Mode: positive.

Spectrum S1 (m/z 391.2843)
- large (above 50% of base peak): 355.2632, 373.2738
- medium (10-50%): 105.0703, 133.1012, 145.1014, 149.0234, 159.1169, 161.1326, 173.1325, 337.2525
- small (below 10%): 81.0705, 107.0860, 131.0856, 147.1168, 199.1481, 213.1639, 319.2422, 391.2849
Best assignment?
Ion C24H39O4+, likely [M+H]+ of C24H38O4; structure open. Likely class: Steroids and steroid derivatives. Estimated probability 0.81. Observed at 324 s.
Structure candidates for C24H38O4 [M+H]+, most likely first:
  9% CC(CCC(=O)O)C1CCC2C3CC(=O)C4CC(O)CCC4(C)C3CCC12C
  5% 3beta,7beta-Dihydroxychol-5-en-24-oic Acid, CC(CCC(=O)O)C1CCC2C3C(O)C=C4CC(O)CCC4(C)C3CCC12C
  86% not listed
Peak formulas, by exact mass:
  391.2849 C24H39O4+ (precursor)
  373.2738 C24H37O3+ (H2O lost)
  355.2632 C24H35O2+ (2 H2O lost)
  337.2525 C24H33O+ (3 H2O lost)
  319.2422 C24H31+ (H8O4 lost)
  213.1639 C16H21+
  199.1481 C15H19+
  173.1325 C13H17+
  161.1326 C12H17+
  159.1169 C12H15+
  149.0234 C8H5O3+
  147.1168 C11H15+
  145.1014 C11H13+
  133.1012 C10H13+
  131.0856 C10H11+
  107.0860 C8H11+
  105.0703 C8H9+
  81.0705 C6H9+

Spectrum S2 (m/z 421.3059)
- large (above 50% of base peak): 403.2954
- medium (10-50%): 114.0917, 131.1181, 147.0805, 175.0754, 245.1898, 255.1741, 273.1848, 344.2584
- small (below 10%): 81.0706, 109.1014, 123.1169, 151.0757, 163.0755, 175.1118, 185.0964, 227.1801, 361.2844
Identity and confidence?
Ion C24H41N2O4+, likely [M+H]+ of C24H40N2O4; structure open. Estimated probability 0.82. Observed at 326 s.
Peak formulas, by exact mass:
  403.2954 C24H39N2O3+ (H2O lost)
  361.2844 C22H37N2O2+ (C2H4O2 lost)
  344.2584 C22H34NO2+ (C2H7NO2 lost)
  273.1848 C18H25O2+
  245.1898 C17H25O+
  227.1801 C17H23+
  185.0964 C13H13O+
  175.1118 C12H15O+
  175.0754 C11H11O2+
  163.0755 C10H11O2+
  151.0757 C9H11O2+
  147.0805 C10H11O+
  131.1181 C6H15N2O+
  123.1169 C9H15+
  114.0917 C6H12NO+
  109.1014 C8H13+
  81.0706 C6H9+

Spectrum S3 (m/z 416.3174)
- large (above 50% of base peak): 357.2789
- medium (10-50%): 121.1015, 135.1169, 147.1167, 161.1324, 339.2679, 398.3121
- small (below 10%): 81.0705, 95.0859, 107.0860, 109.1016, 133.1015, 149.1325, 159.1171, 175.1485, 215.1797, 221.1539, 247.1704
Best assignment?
Composition C26H42NO3+; not identified further. Likely class: Steroids and steroid derivatives. Estimated probability 0.96. Observed at 330 s.
Peak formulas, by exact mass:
  357.2789 C24H37O2+ (C2H5NO lost)
  339.2679 C24H35O+ (C2H7NO2 lost)
  247.1704 C16H23O2+
  221.1539 C14H21O2+
  215.1797 C16H23+
  175.1485 C13H19+
  161.1324 C12H17+
  159.1171 C12H15+
  149.1325 C11H17+
  147.1167 C11H15+
  133.1015 C10H13+
  109.1016 C8H13+
  107.0860 C8H11+
  95.0859 C7H11+
  81.0705 C6H9+

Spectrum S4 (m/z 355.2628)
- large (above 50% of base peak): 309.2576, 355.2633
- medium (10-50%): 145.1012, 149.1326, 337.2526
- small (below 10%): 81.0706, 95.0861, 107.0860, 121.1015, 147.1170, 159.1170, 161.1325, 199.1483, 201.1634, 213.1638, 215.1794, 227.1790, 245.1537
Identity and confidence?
Composition C24H35O2+; not identified further. Likely class: Steroids and steroid derivatives. Possibly formed in the source. Estimated probability 1.00. Observed at 330 s.
Peak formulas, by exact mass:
  355.2633 C24H35O2+ (precursor)
  337.2526 C24H33O+ (H2O lost)
  309.2576 C23H33+ (CH2O2 lost)
  245.1537 C16H21O2+
  227.1790 C17H23+
  215.1794 C16H23+
  213.1638 C16H21+
  201.1634 C15H21+
  199.1483 C15H19+
  161.1325 C12H17+
  159.1170 C12H15+
  149.1326 C11H17+
  147.1170 C11H15+
  145.1012 C11H13+
  107.0860 C8H11+
  95.0861 C7H11+
  81.0706 C6H9+

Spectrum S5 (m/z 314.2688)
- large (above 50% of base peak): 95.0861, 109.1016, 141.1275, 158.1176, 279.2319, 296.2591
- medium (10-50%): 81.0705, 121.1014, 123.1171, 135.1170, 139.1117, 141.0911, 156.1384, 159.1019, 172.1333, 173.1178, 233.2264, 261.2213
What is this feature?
Composition C18H36NO3+; not identified further. Likely class: Fatty Acyls. Estimated probability 0.99. Observed at 333 s.
Peak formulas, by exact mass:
  296.2591 C18H34NO2+ (H2O lost)
  279.2319 C18H31O2+ (H2O + NH3 lost)
  261.2213 C18H29O+ (2 H2O + NH3 lost)
  233.2264 C17H29+ (CH7NO3 lost)
  173.1178 C9H17O3+
  172.1333 C9H18NO2+
  159.1019 C8H15O3+
  158.1176 C8H16NO2+
  156.1384 C9H18NO+
  141.1275 C9H17O+
  141.0911 C8H13O2+
  139.1117 C9H15O+
  123.1171 C9H15+
  109.1016 C8H13+
  95.0861 C7H11+
  81.0705 C6H9+

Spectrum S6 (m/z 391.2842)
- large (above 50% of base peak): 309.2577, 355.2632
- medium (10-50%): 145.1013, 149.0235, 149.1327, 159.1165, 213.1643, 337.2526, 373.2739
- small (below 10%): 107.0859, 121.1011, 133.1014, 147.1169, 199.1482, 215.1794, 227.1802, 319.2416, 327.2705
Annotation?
[M+H]+, C24H38O4, CC(CCC(=O)O)C1CCC2C3CCC4CC(O)CCC4(C)C3CC(=O)C12C, 12-Ketolithocholic acid [level 2]. Compound class: Lipids and lipid-like molecules / Steroids and steroid derivatives. Observed at 335 s.
Peak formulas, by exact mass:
  373.2739 C24H37O3+ (H2O lost)
  355.2632 C24H35O2+ (2 H2O lost)
  337.2526 C24H33O+ (3 H2O lost)
  319.2416 C24H31+ (H8O4 lost)
  309.2577 C23H33+ (CH6O4 lost)
  227.1802 C17H23+
  215.1794 C16H23+
  213.1643 C16H21+
  199.1482 C15H19+
  159.1165 C12H15+
  149.1327 C11H17+
  147.1169 C11H15+
  145.1013 C11H13+
  133.1014 C10H13+
  107.0859 C8H11+

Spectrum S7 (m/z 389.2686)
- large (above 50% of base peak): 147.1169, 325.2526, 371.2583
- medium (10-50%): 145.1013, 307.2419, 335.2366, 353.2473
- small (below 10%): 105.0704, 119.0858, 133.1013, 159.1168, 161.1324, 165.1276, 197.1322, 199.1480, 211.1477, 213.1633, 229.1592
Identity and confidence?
Composition C24H37O4+; not identified further. Estimated probability 1.00. Observed at 335 s.
Peak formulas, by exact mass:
  371.2583 C24H35O3+ (H2O lost)
  353.2473 C24H33O2+ (2 H2O lost)
  335.2366 C24H31O+ (3 H2O lost)
  325.2526 C23H33O+ (CH2O2 + H2O lost)
  307.2419 C23H31+ (CH6O4 lost)
  229.1592 C16H21O+
  213.1633 C16H21+
  211.1477 C16H19+
  199.1480 C15H19+
  197.1322 C15H17+
  165.1276 C11H17O+
  161.1324 C12H17+
  159.1168 C12H15+
  147.1169 C11H15+
  145.1013 C11H13+
  133.1013 C10H13+
  119.0858 C9H11+
  105.0704 C8H9+

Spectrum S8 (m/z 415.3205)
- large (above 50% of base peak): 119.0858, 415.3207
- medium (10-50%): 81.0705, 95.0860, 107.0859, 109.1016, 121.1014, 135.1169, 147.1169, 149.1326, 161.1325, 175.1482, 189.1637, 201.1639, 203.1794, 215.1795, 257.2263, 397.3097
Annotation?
Composition C27H43O3+; not identified further. Likely class: Steroids and steroid derivatives. Estimated probability 1.00. Observed at 339 s.
Peak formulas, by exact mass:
  415.3207 C27H43O3+ (precursor)
  397.3097 C27H41O2+ (H2O lost)
  257.2263 C19H29+
  215.1795 C16H23+
  203.1794 C15H23+
  201.1639 C15H21+
  189.1637 C14H21+
  175.1482 C13H19+
  161.1325 C12H17+
  149.1326 C11H17+
  147.1169 C11H15+
  119.0858 C9H11+
  109.1016 C8H13+
  107.0859 C8H11+
  95.0860 C7H11+
  81.0705 C6H9+

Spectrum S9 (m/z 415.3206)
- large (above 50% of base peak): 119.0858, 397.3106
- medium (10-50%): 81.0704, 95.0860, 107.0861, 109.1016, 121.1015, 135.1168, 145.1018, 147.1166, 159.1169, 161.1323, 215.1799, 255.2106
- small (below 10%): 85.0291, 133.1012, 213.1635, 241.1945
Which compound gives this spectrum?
Composition C27H43O3+; not identified further. Likely class: Steroids and steroid derivatives. Estimated probability 1.00. Observed at 351 s.
Peak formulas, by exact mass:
  397.3106 C27H41O2+ (H2O lost)
  255.2106 C19H27+
  241.1945 C18H25+
  215.1799 C16H23+
  213.1635 C16H21+
  161.1323 C12H17+
  159.1169 C12H15+
  147.1166 C11H15+
  145.1018 C11H13+
  133.1012 C10H13+
  119.0858 C9H11+
  109.1016 C8H13+
  107.0861 C8H11+
  95.0860 C7H11+
  85.0291 C4H5O2+
  81.0704 C6H9+

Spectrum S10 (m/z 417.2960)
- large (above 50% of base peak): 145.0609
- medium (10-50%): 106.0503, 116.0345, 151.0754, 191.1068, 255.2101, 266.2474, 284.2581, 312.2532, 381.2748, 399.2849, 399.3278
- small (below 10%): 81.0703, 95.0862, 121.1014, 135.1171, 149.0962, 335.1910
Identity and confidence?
Ion C21H41N2O6+, likely [M+H]+ of C21H40N2O6; structure open. Estimated probability 0.94. Observed at 354 s.
Structure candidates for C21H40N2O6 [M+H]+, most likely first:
  15% CCCCCCCCCCCCCC(O)CC(=O)NCC(=O)NC(CO)C(=O)O (in silico)
  6% CC(C)CCCCCCCCCCC(O)CC(=O)NCC(=O)NC(CO)C(=O)O (in silico)
  79% not listed
Peak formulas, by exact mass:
  399.2849 C21H39N2O5+ (H2O lost)
  381.2748 C21H37N2O4+ (2 H2O lost)
  312.2532 C18H34NO3+
  284.2581 C17H34NO2+
  266.2474 C17H32NO+
  191.1068 C12H15O2+
  151.0754 C9H11O2+
  149.0962 C10H13O+
  145.0609 C5H9N2O3+
  116.0345 C4H6NO3+
  106.0503 C3H8NO3+
  95.0862 C7H11+
  81.0703 C6H9+

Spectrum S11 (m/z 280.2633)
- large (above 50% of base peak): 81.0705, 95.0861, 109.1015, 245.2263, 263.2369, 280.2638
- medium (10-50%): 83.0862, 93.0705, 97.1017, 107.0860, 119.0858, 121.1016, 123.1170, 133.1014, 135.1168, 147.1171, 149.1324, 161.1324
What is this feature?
Composition C18H34NO+; not identified further. Likely class: Fatty Acyls. Estimated probability 0.99. Observed at 355 s.
Peak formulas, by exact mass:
  280.2638 C18H34NO+ (precursor)
  263.2369 C18H31O+ (NH3 lost)
  245.2263 C18H29+ (H2O + NH3 lost)
  149.1324 C11H17+
  147.1171 C11H15+
  133.1014 C10H13+
  123.1170 C9H15+
  119.0858 C9H11+
  109.1015 C8H13+
  107.0860 C8H11+
  97.1017 C7H13+
  95.0861 C7H11+
  93.0705 C7H9+
  83.0862 C6H11+
  81.0705 C6H9+

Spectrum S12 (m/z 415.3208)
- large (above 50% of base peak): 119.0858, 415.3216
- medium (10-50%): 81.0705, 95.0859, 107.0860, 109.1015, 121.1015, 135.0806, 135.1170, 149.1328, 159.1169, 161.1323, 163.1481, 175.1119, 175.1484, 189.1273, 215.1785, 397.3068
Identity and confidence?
Composition C27H43O3+; not identified further. Likely class: Steroids and steroid derivatives. Estimated probability 1.00. Observed at 360 s.
Peak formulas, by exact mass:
  415.3216 C27H43O3+ (precursor)
  189.1273 C13H17O+
  175.1484 C13H19+
  175.1119 C12H15O+
  163.1481 C12H19+
  161.1323 C12H17+
  159.1169 C12H15+
  149.1328 C11H17+
  135.0806 C9H11O+
  119.0858 C9H11+
  109.1015 C8H13+
  107.0860 C8H11+
  95.0859 C7H11+
  81.0705 C6H9+

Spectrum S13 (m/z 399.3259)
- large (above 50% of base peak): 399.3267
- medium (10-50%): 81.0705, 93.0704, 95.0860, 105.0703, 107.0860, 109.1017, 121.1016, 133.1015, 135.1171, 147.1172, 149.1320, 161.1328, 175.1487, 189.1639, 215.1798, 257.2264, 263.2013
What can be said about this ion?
Composition C27H43O2+; not identified further. Likely class: Steroids and steroid derivatives. Estimated probability 1.00. Observed at 362 s.
Peak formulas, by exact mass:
  399.3267 C27H43O2+ (precursor)
  263.2013 C17H27O2+
  257.2264 C19H29+
  215.1798 C16H23+
  189.1639 C14H21+
  175.1487 C13H19+
  161.1328 C12H17+
  149.1320 C11H17+
  147.1172 C11H15+
  133.1015 C10H13+
  109.1017 C8H13+
  107.0860 C8H11+
  105.0703 C8H9+
  95.0860 C7H11+
  93.0704 C7H9+
  81.0705 C6H9+

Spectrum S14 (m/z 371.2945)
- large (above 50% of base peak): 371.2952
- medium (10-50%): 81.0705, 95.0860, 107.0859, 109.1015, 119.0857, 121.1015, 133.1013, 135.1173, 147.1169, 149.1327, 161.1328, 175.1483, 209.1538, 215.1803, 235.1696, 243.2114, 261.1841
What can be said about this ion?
Composition C25H39O2+; not identified further. Estimated probability 1.00. Observed at 363 s.
Peak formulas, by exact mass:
  371.2952 C25H39O2+ (precursor)
  243.2114 C18H27+
  235.1696 C15H23O2+
  215.1803 C16H23+
  209.1538 C13H21O2+
  175.1483 C13H19+
  161.1328 C12H17+
  149.1327 C11H17+
  147.1169 C11H15+
  133.1013 C10H13+
  119.0857 C9H11+
  109.1015 C8H13+
  107.0859 C8H11+
  95.0860 C7H11+
  81.0705 C6H9+

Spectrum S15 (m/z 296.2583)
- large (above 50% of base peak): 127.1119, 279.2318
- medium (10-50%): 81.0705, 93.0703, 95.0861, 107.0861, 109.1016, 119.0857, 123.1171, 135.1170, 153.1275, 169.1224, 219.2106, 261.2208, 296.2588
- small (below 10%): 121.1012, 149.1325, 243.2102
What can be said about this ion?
Composition C18H34NO2+; not identified further. Estimated probability 0.98. Observed at 363 s.
Peak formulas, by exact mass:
  296.2588 C18H34NO2+ (precursor)
  279.2318 C18H31O2+ (NH3 lost)
  261.2208 C18H29O+ (H2O + NH3 lost)
  243.2102 C18H27+ (2 H2O + NH3 lost)
  219.2106 C16H27+ (C2H7NO2 lost)
  169.1224 C10H17O2+
  153.1275 C10H17O+
  149.1325 C11H17+
  127.1119 C8H15O+
  123.1171 C9H15+
  119.0857 C9H11+
  109.1016 C8H13+
  107.0861 C8H11+
  95.0861 C7H11+
  93.0703 C7H9+
  81.0705 C6H9+

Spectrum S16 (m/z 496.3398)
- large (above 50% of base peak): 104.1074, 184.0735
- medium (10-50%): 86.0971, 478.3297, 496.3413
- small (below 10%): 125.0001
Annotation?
Lipid: LPC 16:0 (C24H50NO7P, [M+H]+). Observed at 365 s.
Peak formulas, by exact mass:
  496.3413 C24H51NO7P+ (precursor)
  478.3297 C24H49NO6P+ (H2O lost)
  184.0735 C5H15NO4P+
  125.0001 C2H6O4P+
  104.1074 C5H14NO+
  86.0971 C5H12N+

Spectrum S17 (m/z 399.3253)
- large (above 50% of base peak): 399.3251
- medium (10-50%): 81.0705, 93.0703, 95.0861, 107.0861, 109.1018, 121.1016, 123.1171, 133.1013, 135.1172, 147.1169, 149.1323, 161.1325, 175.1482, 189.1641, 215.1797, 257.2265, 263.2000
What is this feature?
Ion C27H43O2+, likely [M+H-2H2O]+ of C27H46O4; structure open. Likely class: Steroids and steroid derivatives. Estimated probability 0.74. Observed at 369 s.
Structure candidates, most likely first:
  21% 3beta,7beta-Dihydroxy-5beta-cholestan-26-oic acid, CC(CCCC(C)C1CCC2C3C(O)CC4CC(O)CCC4(C)C3CCC12C)C(=O)O as [M+H-2H2O]+
  20% 3-hydroxy-5-cholestenoic acid, CC(CCCC(C)C1CCC2C3CC=C4CC(O)CCC4(C)C3CCC12C)C(=O)O as [M+H-H2O]+
  59% not listed
Peak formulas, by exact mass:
  399.3251 C27H43O2+ (precursor)
  257.2265 C19H29+
  215.1797 C16H23+
  189.1641 C14H21+
  175.1482 C13H19+
  161.1325 C12H17+
  149.1323 C11H17+
  147.1169 C11H15+
  133.1013 C10H13+
  123.1171 C9H15+
  109.1018 C8H13+
  107.0861 C8H11+
  95.0861 C7H11+
  93.0703 C7H9+
  81.0705 C6H9+

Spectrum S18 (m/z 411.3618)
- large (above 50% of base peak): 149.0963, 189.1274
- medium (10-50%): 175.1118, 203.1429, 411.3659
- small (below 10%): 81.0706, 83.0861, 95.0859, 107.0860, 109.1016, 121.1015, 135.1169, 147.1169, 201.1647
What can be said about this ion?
Composition C29H47O+; not identified further. Likely class: Prenol lipids. Estimated probability 0.99. Observed at 370 s.
Peak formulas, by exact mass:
  411.3659 C29H47O+ (precursor)
  203.1429 C14H19O+
  201.1647 C15H21+
  189.1274 C13H17O+
  175.1118 C12H15O+
  149.0963 C10H13O+
  147.1169 C11H15+
  109.1016 C8H13+
  107.0860 C8H11+
  95.0859 C7H11+
  83.0861 C6H11+
  81.0706 C6H9+

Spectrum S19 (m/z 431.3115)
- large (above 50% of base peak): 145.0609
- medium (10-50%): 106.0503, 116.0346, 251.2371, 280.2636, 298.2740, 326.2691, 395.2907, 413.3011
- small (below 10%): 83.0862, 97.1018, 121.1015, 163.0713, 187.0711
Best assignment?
Ion C22H43N2O6+, likely [M+H]+ of C22H42N2O6; structure open. Likely class: Carboxylic acids and derivatives. Estimated probability 0.98. Observed at 373 s.
Structure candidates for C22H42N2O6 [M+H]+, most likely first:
  30% N-3-hydroxy-13-methyl-hexadecanoyl glycyl-serine, CC(C)CCCCCCCCCCCC(O)CC(=O)NCC(=O)NC(CO)C(=O)O
  3% CCCCCCCCCCCCCCC(O)CC(=O)NCC(=O)NC(CO)C(=O)O (in silico)
  3% CCCC(C)CCCCCCCCCC(O)CC(=O)NCC(=O)NC(CO)C(=O)O
  64% not listed
Peak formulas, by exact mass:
  413.3011 C22H41N2O5+ (H2O lost)
  395.2907 C22H39N2O4+ (2 H2O lost)
  326.2691 C19H36NO3+
  298.2740 C18H36NO2+
  280.2636 C18H34NO+
  251.2371 C17H31O+
  187.0711 C7H11N2O4+
  163.0713 C5H11N2O4+
  145.0609 C5H9N2O3+
  116.0346 C4H6NO3+
  106.0503 C3H8NO3+
  97.1018 C7H13+
  83.0862 C6H11+

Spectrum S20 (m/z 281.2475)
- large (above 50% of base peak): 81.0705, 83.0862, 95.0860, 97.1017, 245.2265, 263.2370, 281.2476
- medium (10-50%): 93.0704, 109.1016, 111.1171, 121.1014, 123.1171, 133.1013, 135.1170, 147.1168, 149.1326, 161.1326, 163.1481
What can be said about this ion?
Composition C18H33O2+; not identified further. Likely class: Fatty Acyls. Estimated probability 1.00. Observed at 375 s.
Peak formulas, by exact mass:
  281.2476 C18H33O2+ (precursor)
  263.2370 C18H31O+ (H2O lost)
  245.2265 C18H29+ (2 H2O lost)
  163.1481 C12H19+
  149.1326 C11H17+
  147.1168 C11H15+
  133.1013 C10H13+
  123.1171 C9H15+
  111.1171 C8H15+
  109.1016 C8H13+
  97.1017 C7H13+
  95.0860 C7H11+
  93.0704 C7H9+
  83.0862 C6H11+
  81.0705 C6H9+

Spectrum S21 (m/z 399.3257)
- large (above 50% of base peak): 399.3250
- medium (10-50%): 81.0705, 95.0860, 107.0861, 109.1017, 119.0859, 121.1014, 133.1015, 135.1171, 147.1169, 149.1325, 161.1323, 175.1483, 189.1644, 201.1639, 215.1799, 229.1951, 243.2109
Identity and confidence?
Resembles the [M+H-2H2O]+ spectrum of ChenoDeoxyCholic acid (CC(CCC(=O)O)C1CCC2C3C(O)CC4CC(O)CCC4(C)C3CCC12C, m/z 357.2788); the precursor differs by +C3H6. 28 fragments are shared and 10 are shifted. That gives C27H43O2+. Observed at 375 s.
Peak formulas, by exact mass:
  399.3250 C27H43O2+ (precursor)
  243.2109 C18H27+
  229.1951 C17H25+
  215.1799 C16H23+
  201.1639 C15H21+
  189.1644 C14H21+
  175.1483 C13H19+
  161.1323 C12H17+
  149.1325 C11H17+
  147.1169 C11H15+
  133.1015 C10H13+
  119.0859 C9H11+
  109.1017 C8H13+
  107.0861 C8H11+
  95.0860 C7H11+
  81.0705 C6H9+

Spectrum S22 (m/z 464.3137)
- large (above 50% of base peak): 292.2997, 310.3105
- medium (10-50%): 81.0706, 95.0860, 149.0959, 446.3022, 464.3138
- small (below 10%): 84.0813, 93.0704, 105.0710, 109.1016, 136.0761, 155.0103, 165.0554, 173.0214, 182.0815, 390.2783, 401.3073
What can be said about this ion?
[M+H]+ of C23H46NO6P. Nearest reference: LPE O-18:2; the fit is partial. (ether lysophosphatidylethanolamine). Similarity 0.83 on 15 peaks. Observed at 377 s.
Peak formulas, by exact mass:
  464.3138 C23H47NO6P+ (precursor)
  446.3022 C23H45NO5P+ (H2O lost)
  390.2783 C20H41NO4P+ (C3H6O2 lost)
  310.3105 C20H40NO+
  292.2997 C20H38N+
  155.0103 C3H8O5P+
  109.1016 C8H13+
  95.0860 C7H11+
  93.0704 C7H9+
  84.0813 C5H10N+
  81.0706 C6H9+

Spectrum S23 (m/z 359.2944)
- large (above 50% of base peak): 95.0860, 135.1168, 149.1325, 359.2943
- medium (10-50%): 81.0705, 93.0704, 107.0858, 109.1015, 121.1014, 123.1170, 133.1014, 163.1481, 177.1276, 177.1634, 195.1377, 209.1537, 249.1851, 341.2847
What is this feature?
Lithocholic acid, C24H40O3, [M+H-H2O]+, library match (level 2). SMILES CC(CCC(=O)O)C1CCC2C3CCC4CC(O)CCC4(C)C3CCC12C. Observed at 381 s.
Peak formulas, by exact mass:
  359.2943 C24H39O2+ (precursor)
  341.2847 C24H37O+ (H2O lost)
  249.1851 C16H25O2+
  209.1537 C13H21O2+
  195.1377 C12H19O2+
  177.1634 C13H21+
  177.1276 C12H17O+
  163.1481 C12H19+
  149.1325 C11H17+
  133.1014 C10H13+
  123.1170 C9H15+
  109.1015 C8H13+
  107.0858 C8H11+
  95.0860 C7H11+
  93.0704 C7H9+
  81.0705 C6H9+

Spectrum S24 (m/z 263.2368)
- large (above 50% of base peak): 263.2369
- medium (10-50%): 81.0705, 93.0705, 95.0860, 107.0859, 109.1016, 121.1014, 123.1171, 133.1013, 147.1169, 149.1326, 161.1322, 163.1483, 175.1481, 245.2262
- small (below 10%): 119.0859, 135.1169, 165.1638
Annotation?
Composition C18H31O+; not identified further. Estimated probability 1.00. Observed at 382 s.
Peak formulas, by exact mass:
  263.2369 C18H31O+ (precursor)
  245.2262 C18H29+ (H2O lost)
  175.1481 C13H19+ (C5H12O lost)
  165.1638 C12H21+ (C6H10O lost)
  163.1483 C12H19+
  161.1322 C12H17+
  149.1326 C11H17+
  147.1169 C11H15+
  133.1013 C10H13+
  123.1171 C9H15+
  119.0859 C9H11+
  109.1016 C8H13+
  107.0859 C8H11+
  95.0860 C7H11+
  93.0705 C7H9+
  81.0705 C6H9+

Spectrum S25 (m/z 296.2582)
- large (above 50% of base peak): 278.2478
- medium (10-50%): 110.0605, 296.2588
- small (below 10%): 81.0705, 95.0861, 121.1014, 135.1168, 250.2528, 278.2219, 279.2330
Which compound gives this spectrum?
Composition C18H34NO2+; not identified further. Estimated probability 0.99. Observed at 384 s.
Peak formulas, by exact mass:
  296.2588 C18H34NO2+ (precursor)
  279.2330 C18H31O2+ (NH3 lost)
  278.2478 C18H32NO+ (H2O lost)
  250.2528 C17H32N+ (CH2O2 lost)
  110.0605 C6H8NO+
  95.0861 C7H11+
  81.0705 C6H9+

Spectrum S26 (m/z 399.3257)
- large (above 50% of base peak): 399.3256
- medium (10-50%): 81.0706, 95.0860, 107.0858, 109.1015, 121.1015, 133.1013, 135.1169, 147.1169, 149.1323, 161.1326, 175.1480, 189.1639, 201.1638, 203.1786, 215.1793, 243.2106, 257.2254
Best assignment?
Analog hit: ChenoDeoxyCholic acid | CC(CCC(=O)O)C1CCC2C3C(O)CC4CC(O)CCC4(C)C3CCC12C | [M+H-2H2O]+ | delta +42.0470 | +C3H6. (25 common, 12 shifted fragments) That gives C27H43O2+. The scaffold is a hypothesis. Observed at 385 s.
Peak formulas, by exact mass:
  399.3256 C27H43O2+ (precursor)
  243.2106 C18H27+
  215.1793 C16H23+
  201.1638 C15H21+
  189.1639 C14H21+
  175.1480 C13H19+
  161.1326 C12H17+
  149.1323 C11H17+
  147.1169 C11H15+
  133.1013 C10H13+
  109.1015 C8H13+
  107.0858 C8H11+
  95.0860 C7H11+
  81.0706 C6H9+

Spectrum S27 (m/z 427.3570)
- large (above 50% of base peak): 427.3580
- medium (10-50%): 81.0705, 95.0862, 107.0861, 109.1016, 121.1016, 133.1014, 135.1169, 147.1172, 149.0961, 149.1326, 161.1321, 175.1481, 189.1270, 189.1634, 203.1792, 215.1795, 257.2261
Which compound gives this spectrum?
Composition C29H47O2+; not identified further. Likely class: Steroids and steroid derivatives. Estimated probability 0.99. Observed at 385 s.
Peak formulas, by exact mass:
  427.3580 C29H47O2+ (precursor)
  257.2261 C19H29+
  215.1795 C16H23+
  203.1792 C15H23+
  189.1634 C14H21+
  189.1270 C13H17O+
  175.1481 C13H19+
  161.1321 C12H17+
  149.1326 C11H17+
  149.0961 C10H13O+
  147.1172 C11H15+
  133.1014 C10H13+
  109.1016 C8H13+
  107.0861 C8H11+
  95.0862 C7H11+
  81.0705 C6H9+

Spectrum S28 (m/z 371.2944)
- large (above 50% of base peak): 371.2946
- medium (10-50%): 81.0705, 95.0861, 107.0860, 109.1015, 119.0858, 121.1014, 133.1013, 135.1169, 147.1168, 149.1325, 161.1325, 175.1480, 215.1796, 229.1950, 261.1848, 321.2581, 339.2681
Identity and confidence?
Composition C25H39O2+; not identified further. Likely class: Steroids and steroid derivatives. Estimated probability 1.00. Observed at 388 s.
Peak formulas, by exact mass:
  371.2946 C25H39O2+ (precursor)
  339.2681 C24H35O+ (CH4O lost)
  321.2581 C24H33+ (CH6O2 lost)
  261.1848 C17H25O2+
  229.1950 C17H25+
  215.1796 C16H23+
  175.1480 C13H19+
  161.1325 C12H17+
  149.1325 C11H17+
  147.1168 C11H15+
  133.1013 C10H13+
  119.0858 C9H11+
  109.1015 C8H13+
  107.0860 C8H11+
  95.0861 C7H11+
  81.0705 C6H9+

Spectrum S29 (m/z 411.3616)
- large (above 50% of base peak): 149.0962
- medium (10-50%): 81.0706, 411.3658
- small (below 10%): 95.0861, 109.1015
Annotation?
Composition C29H47O+; not identified further. Estimated probability 0.99. Observed at 390 s.
Peak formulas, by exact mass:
  411.3658 C29H47O+ (precursor)
  149.0962 C10H13O+
  109.1015 C8H13+
  95.0861 C7H11+
  81.0706 C6H9+

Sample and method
Species: Mus musculus
Instrument: Q Exactive
Diet phase: returned to normal diet
Treatment: iron-deficient diet
Health: healthy
Extract: methanol-water (4:1)
Method: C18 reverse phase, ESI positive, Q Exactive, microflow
Time: day 19
Material: feces
Title: 09182020 Mouse diet study microflow
Tags: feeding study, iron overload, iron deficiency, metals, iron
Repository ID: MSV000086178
